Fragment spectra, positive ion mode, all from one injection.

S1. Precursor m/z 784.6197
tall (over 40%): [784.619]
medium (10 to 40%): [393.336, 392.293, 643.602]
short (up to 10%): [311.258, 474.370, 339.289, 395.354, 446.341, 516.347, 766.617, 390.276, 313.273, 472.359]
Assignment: Likely formula C45H86NO7P ([M+H]+, ion C45H87NO7P+). Class: Glycerophospholipids. (p = 0.99). RT 490 s.
Annotated peaks: 784.619 C45H87NO7P+ precursor; 643.602 C43H79O3+; 516.347 C27H51NO6P+; 474.370 C26H53NO4P+; 446.341 C24H49NO4P+; 393.336 C25H45O3+; 390.276 C20H41NO4P+; 339.289 C21H39O3+; 313.273 C19H37O3+; 311.258 C19H35O3+

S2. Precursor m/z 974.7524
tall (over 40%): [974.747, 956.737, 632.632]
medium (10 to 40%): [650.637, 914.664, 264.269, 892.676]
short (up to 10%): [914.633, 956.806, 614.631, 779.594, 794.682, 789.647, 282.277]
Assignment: Likely formula C54H103NO13 ([M+H]+, ion C54H104NO13+). (p = 0.97). RT 489 s.
Annotated peaks: 974.747 C54H104NO13+ precursor; 956.737 C54H102NO12+; 914.664 C51H94O13+•; 892.676 C48H94NO13+; 794.682 C48H92NO7+; 789.647 C45H89O10+; 632.632 C42H82NO2+; 264.269 C18H34N+

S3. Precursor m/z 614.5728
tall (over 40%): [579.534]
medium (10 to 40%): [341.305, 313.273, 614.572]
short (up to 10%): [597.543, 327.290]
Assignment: Fragments are those of a diacylglycerol. Mass fits DG 16:0_18:0, C37H72O5, as [M+NH4]+. Branching and the place of the chain on the backbone are not determined. RT 500 s.
Annotated peaks: 614.572 C37H76NO5+ precursor; 597.543 C37H73O5+; 579.534 C37H71O4+; 341.305 C21H41O3+; 313.273 C19H37O3+

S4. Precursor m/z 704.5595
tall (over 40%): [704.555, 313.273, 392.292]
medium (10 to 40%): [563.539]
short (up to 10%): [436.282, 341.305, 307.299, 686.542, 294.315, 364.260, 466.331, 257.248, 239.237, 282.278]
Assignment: Likely formula C39H78NO7P ([M+H]+, ion C39H79NO7P+). (p = 1.00). RT 449 s.
Annotated peaks: 704.555 C39H79NO7P+ precursor; 563.539 C37H71O3+; 436.282 C21H43NO6P+; 392.292 C20H43NO4P+; 341.305 C21H41O3+; 313.273 C19H37O3+; 307.299 C21H39O+; 294.315 C20H40N+

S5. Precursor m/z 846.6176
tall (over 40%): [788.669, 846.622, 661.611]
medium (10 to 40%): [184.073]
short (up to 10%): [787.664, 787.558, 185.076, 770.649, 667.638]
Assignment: [M+H]+ of PS 40:1, C46H88NO10P (rule-based lipid annotation). Only the total of carbons and double bonds is known. RT 455 s.
Annotated peaks: 846.622 C46H89NO10P+ precursor; 661.611 C43H81O4+

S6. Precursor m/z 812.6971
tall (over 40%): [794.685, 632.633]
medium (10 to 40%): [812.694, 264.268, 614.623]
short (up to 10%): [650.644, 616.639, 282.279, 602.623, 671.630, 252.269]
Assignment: Likely formula C48H93NO8 ([M+H]+, ion C48H94NO8+). Class: Sphingolipids. (p = 1.00). RT 499 s.
Annotated peaks: 812.694 C48H94NO8+ precursor; 794.685 C48H92NO7+; 650.644 C42H84NO3+; 632.633 C42H82NO2+; 614.623 C42H80NO+; 264.268 C18H34N+

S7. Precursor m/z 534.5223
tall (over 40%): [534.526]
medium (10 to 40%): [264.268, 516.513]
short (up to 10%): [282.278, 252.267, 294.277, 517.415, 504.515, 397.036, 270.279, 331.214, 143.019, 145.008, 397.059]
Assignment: Level 3: Cer 18:1;O2/17:0 | C35H69NO3 | [M+H-H2O]+. Double-bond positions are not determined. RT 507 s.
Annotated peaks: 534.526 C35H68NO2+ precursor; 516.513 C35H66NO+; 294.277 C19H36NO+; 282.278 C18H36NO+; 264.268 C18H34N+

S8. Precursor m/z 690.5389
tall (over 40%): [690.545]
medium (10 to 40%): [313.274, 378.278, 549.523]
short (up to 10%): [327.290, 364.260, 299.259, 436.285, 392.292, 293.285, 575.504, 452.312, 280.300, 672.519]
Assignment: Likely formula C38H76NO7P ([M+H]+, ion C38H77NO7P+). (p = 0.92). RT 430 s.
Annotated peaks: 690.545 C38H77NO7P+ precursor; 575.504 C37H67O4+; 549.523 C36H69O3+; 436.285 C21H43NO6P+; 392.292 C20H43NO4P+; 364.260 C18H39NO4P+; 327.290 C20H39O3+; 313.274 C19H37O3+; 299.259 C18H35O3+; 293.285 C20H37O+

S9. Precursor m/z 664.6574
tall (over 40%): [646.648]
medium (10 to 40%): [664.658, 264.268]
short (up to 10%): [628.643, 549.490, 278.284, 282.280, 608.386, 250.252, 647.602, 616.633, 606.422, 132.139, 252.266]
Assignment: Likely formula C43H85NO3 ([M+H]+, ion C43H86NO3+). Class: Sphingolipids. (p = 0.96). RT 546 s.
Annotated peaks: 664.658 C43H86NO3+ precursor; 646.648 C43H84NO2+; 264.268 C18H34N+

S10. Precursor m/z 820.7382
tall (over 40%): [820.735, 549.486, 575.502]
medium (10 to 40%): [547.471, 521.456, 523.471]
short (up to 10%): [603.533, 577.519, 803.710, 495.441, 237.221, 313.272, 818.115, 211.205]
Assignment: Level 3: TG 48:2 | C51H94O6 | [M+NH4]+. RT 602 s.
Annotated peaks: 820.735 C51H98NO6+ precursor; 803.710 C51H95O6+; 603.533 C39H71O4+; 577.519 C37H69O4+; 575.502 C37H67O4+; 549.486 C35H65O4+; 547.471 C35H63O4+; 523.471 C33H63O4+; 521.456 C33H61O4+; 495.441 C31H59O4+

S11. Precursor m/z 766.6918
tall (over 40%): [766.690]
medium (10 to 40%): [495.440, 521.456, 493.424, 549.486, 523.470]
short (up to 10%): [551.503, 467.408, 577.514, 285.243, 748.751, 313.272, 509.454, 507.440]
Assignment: Lipid: TG 44:1 (C47H88O6, [M+NH4]+). Sum composition; the individual chains are not resolved. RT 587 s.
Annotated peaks: 766.690 C47H92NO6+ precursor; 551.503 C35H67O4+; 549.486 C35H65O4+; 523.470 C33H63O4+; 521.456 C33H61O4+; 495.440 C31H59O4+; 493.424 C31H57O4+; 467.408 C29H55O4+; 285.243 C17H33O3+

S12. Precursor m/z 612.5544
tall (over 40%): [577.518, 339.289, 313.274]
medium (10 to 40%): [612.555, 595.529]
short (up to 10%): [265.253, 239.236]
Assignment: diacylglycerol; DG 16:0_18:1; C37H70O5; [M+NH4]+. RT 472 s.
Annotated peaks: 612.555 C37H74NO5+ precursor; 595.529 C37H71O5+; 577.518 C37H69O4+; 339.289 C21H39O3+; 313.274 C19H37O3+

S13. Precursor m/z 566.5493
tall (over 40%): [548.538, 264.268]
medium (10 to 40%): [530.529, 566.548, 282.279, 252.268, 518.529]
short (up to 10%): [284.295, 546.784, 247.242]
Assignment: Fragments are those of a ceramide. Mass fits Cer 18:1;O2/18:0, C36H71NO3, as [M+H]+. Double-bond positions are not determined. RT 441 s.
Annotated peaks: 566.548 C36H72NO3+ precursor; 548.538 C36H70NO2+; 530.529 C36H68NO+; 518.529 C35H68NO+; 284.295 C18H38NO+; 282.279 C18H36NO+; 264.268 C18H34N+; 252.268 C17H34N+

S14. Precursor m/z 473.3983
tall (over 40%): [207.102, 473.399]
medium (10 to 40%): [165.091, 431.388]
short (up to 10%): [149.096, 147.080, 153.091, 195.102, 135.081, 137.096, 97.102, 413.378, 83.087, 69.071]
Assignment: Level 2: alpha-TOCHOPHERYL ACETATE | C31H52O3 | [M+H]+ | CC(=O)Oc1c(C)c(C)c2c(c1C)CCC(C)(CCCC(C)CCCC(C)CCCC(C)C)O2 The spectrum does not place double bonds or branches. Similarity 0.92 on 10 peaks. RT 425 s.
Annotated peaks: 473.399 C31H53O3+ precursor; 431.388 C29H51O2+; 207.102 C12H15O3+; 165.091 C10H13O2+; 153.091 C9H13O2+; 149.096 C10H13O+; 147.080 C10H11O+; 97.102 C7H13+; 83.087 C6H11+

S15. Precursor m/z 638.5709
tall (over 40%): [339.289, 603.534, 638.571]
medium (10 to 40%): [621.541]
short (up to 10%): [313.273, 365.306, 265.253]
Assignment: DG 18:1_18:1, C39H72O5, [M+NH4]+; diacylglycerol by its class-specific fragments. RT 478 s.
Annotated peaks: 638.571 C39H76NO5+ precursor; 621.541 C39H73O5+; 603.534 C39H71O4+; 365.306 C23H41O3+; 339.289 C21H39O3+; 313.273 C19H37O3+

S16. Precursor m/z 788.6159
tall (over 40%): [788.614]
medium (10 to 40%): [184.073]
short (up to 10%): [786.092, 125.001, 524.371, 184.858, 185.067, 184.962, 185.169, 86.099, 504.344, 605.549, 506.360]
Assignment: Lipid: PC 36:1 (C44H86NO8P, [M+H]+). Only the total of carbons and double bonds is known. RT 429 s.
Annotated peaks: 788.614 C44H87NO8P+ precursor; 524.371 C26H55NO7P+; 184.073 C5H15NO4P+; 125.001 C2H6O4P+

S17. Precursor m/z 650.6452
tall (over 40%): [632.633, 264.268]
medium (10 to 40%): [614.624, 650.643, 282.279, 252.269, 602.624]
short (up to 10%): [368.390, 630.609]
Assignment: Cer 18:1;O2/24:0, C42H83NO3, [M+H]+; ceramide by its class-specific fragments. Double-bond positions are not determined. RT 531 s.
Annotated peaks: 650.643 C42H84NO3+ precursor; 632.633 C42H82NO2+; 614.624 C42H80NO+; 602.624 C41H80NO+; 368.390 C24H50NO+; 282.279 C18H36NO+; 264.268 C18H34N+; 252.269 C17H34N+

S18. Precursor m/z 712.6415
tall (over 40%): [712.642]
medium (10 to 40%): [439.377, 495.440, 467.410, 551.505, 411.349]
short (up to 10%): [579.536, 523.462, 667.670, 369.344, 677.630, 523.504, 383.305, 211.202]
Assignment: Level 3: TG 40:0 | C43H82O6 | [M+NH4]+. Only the total of carbons and double bonds is known. RT 566 s.
Annotated peaks: 712.642 C43H86NO6+ precursor; 579.536 C37H71O4+; 551.505 C35H67O4+; 495.440 C31H59O4+; 467.410 C29H55O4+; 439.377 C27H51O4+; 411.349 C25H47O4+

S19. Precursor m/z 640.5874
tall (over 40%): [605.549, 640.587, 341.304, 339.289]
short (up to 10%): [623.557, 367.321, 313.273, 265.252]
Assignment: diacylglycerol; DG 18:0_18:1; C39H74O5; [M+NH4]+. Double-bond positions are not determined. RT 503 s.
Annotated peaks: 640.587 C39H78NO5+ precursor; 623.557 C39H75O5+; 605.549 C39H73O4+; 367.321 C23H43O3+; 341.304 C21H41O3+; 339.289 C21H39O3+; 313.273 C19H37O3+

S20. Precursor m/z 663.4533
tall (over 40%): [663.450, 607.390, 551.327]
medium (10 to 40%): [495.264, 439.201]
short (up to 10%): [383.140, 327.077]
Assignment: Level 2: Tris(2,4-di-tert-butylphenyl)phosphate | C42H63O4P | [M+H]+ | CC(C)(C)c1ccc(OP(=O)(Oc2ccc(C(C)(C)C)cc2C(C)(C)C)Oc2ccc(C(C)(C)C)cc2C(C)(C)C)c(C(C)(C)C)c1. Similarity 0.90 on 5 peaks. RT 449 s.
Annotated peaks: 663.450 C42H64O4P+ precursor; 607.390 C38H56O4P+; 551.327 C34H48O4P+; 495.264 C30H40O4P+; 439.201 C26H32O4P+; 383.140 C22H24O4P+

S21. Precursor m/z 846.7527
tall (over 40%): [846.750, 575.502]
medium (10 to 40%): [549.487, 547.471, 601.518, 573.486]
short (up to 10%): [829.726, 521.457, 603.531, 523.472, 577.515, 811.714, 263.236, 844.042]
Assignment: Lipid: TG 50:3 (C53H96O6, [M+NH4]+). Sum composition; the individual chains are not resolved. RT 605 s.
Annotated peaks: 846.750 C53H100NO6+ precursor; 829.726 C53H97O6+; 603.531 C39H71O4+; 601.518 C39H69O4+; 575.502 C37H67O4+; 573.486 C37H65O4+; 549.487 C35H65O4+; 547.471 C35H63O4+; 521.457 C33H61O4+

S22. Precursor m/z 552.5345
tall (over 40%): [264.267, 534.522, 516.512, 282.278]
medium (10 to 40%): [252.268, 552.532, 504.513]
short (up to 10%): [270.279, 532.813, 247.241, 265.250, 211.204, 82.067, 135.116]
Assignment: Fragments are those of a ceramide. Mass fits Cer 18:1;O2/17:0, C35H69NO3, as [M+H]+. RT 424 s.
Annotated peaks: 552.532 C35H70NO3+ precursor; 534.522 C35H68NO2+; 516.512 C35H66NO+; 504.513 C34H66NO+; 282.278 C18H36NO+; 270.279 C17H36NO+; 264.267 C18H34N+; 252.268 C17H34N+

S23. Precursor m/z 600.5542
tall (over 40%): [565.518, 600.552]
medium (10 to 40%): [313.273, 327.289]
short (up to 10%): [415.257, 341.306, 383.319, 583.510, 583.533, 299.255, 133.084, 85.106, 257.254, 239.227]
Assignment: Level 3: DG 33:0 | C36H70O5 | [M+NH4]+. Sum composition; the individual chains are not resolved. RT 485 s.
Annotated peaks: 600.552 C36H74NO5+ precursor; 583.533 C36H71O5+; 565.518 C36H69O4+; 341.306 C21H41O3+; 327.289 C20H39O3+; 313.273 C19H37O3+

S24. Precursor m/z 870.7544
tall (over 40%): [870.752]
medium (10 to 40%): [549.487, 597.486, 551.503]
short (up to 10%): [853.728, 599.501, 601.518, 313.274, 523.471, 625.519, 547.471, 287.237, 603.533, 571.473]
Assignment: [M+NH4]+ of TG 52:5, C55H96O6 (rule-based lipid annotation). RT 605 s.
Annotated peaks: 870.752 C55H100NO6+ precursor; 853.728 C55H97O6+; 625.519 C41H69O4+; 603.533 C39H71O4+; 601.518 C39H69O4+; 599.501 C39H67O4+; 597.486 C39H65O4+; 571.473 C37H63O4+; 551.503 C35H67O4+; 549.487 C35H65O4+; 547.471 C35H63O4+; 523.471 C33H63O4+; 313.274 C19H37O3+; 287.237 C20H31O+

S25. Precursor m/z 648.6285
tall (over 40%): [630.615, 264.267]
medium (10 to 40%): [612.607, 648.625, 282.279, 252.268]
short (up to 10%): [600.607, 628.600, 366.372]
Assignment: Fragments are those of a ceramide. Mass fits Cer 18:1;O2/24:1, C42H81NO3, as [M+H]+. RT 503 s.
Annotated peaks: 648.625 C42H82NO3+ precursor; 630.615 C42H80NO2+; 612.607 C42H78NO+; 600.607 C41H78NO+; 282.279 C18H36NO+; 264.267 C18H34N+; 252.268 C17H34N+

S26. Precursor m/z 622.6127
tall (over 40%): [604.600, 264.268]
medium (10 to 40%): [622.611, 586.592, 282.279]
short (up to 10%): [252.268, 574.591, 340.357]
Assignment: Lipid: Cer 18:1;O2/22:0 (C40H79NO3, [M+H]+). RT 503 s.
Annotated peaks: 622.611 C40H80NO3+ precursor; 604.600 C40H78NO2+; 586.592 C40H76NO+; 574.591 C39H76NO+; 282.279 C18H36NO+; 264.268 C18H34N+; 252.268 C17H34N+

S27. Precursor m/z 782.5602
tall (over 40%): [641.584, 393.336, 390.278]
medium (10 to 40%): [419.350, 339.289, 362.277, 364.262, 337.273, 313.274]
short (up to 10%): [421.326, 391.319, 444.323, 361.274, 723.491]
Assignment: No annotation. RT 465 s.

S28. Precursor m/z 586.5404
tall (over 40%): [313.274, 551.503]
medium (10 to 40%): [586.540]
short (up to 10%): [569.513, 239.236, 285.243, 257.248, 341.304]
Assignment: diacylglycerol; DG 16:0_16:0; C35H68O5; [M+NH4]+. Branching and the place of the chain on the backbone are not determined. RT 469 s.
Annotated peaks: 586.540 C35H72NO5+ precursor; 569.513 C35H69O5+; 551.503 C35H67O4+; 313.274 C19H37O3+

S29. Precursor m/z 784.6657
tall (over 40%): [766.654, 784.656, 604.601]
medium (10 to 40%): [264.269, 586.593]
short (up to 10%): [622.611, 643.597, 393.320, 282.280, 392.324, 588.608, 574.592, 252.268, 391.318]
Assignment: Likely formula C46H89NO8 ([M+H]+, ion C46H90NO8+). (p = 1.00). RT 470 s.
Annotated peaks: 766.654 C46H88NO7+; 622.611 C40H80NO3+; 604.601 C40H78NO2+; 586.593 C40H76NO+; 264.269 C18H34N+

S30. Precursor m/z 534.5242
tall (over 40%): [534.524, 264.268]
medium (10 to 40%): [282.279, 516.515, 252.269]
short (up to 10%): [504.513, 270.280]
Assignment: Composition C35H68NO2+; not identified further. (p = 1.00). RT 423 s.
Annotated peaks: 534.524 C35H68NO2+ precursor; 516.515 C35H66NO+; 504.513 C34H66NO+; 282.279 C18H36NO+; 264.268 C18H34N+; 252.269 C17H34N+

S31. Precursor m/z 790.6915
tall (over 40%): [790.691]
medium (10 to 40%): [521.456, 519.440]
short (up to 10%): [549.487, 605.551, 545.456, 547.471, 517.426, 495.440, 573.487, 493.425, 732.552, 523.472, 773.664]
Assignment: [M+NH4]+ of TG 46:3, C49H88O6 (rule-based lipid annotation). Sum composition; the individual chains are not resolved. RT 580 s.
Annotated peaks: 790.691 C49H92NO6+ precursor; 773.664 C49H89O6+; 605.551 C39H73O4+; 573.487 C37H65O4+; 549.487 C35H65O4+; 547.471 C35H63O4+; 545.456 C35H61O4+; 523.472 C33H63O4+; 521.456 C33H61O4+; 519.440 C33H59O4+; 517.426 C33H57O4+; 495.440 C31H59O4+; 493.425 C31H57O4+

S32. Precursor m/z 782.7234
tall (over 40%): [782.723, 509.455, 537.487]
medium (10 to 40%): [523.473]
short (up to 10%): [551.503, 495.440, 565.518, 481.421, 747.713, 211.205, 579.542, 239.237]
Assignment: Lipid: TG 45:0 (C48H92O6, [M+NH4]+). Sum composition; the individual chains are not resolved. RT 607 s.
Annotated peaks: 782.723 C48H96NO6+ precursor; 565.518 C36H69O4+; 551.503 C35H67O4+; 537.487 C34H65O4+; 523.473 C33H63O4+; 509.455 C32H61O4+; 495.440 C31H59O4+

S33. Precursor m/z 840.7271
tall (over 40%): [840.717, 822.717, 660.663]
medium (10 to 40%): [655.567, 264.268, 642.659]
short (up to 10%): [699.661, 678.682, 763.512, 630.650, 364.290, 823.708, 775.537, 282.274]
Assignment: Likely formula C50H97NO8 ([M+H]+, ion C50H98NO8+). (p = 0.98). RT 526 s.
Annotated peaks: 822.717 C50H96NO7+; 699.661 C47H87O3+; 660.663 C44H86NO2+; 642.659 C44H84NO+; 264.268 C18H34N+

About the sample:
Species: Homo sapiens
Material: cultured cells
Strain: GSC 8-11
Genotype: ACADM knockdown (shACADM4)
Dataset: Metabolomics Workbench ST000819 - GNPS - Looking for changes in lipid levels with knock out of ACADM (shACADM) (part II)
Tags: Metabolomics Workbench, ST000819, MS analysis
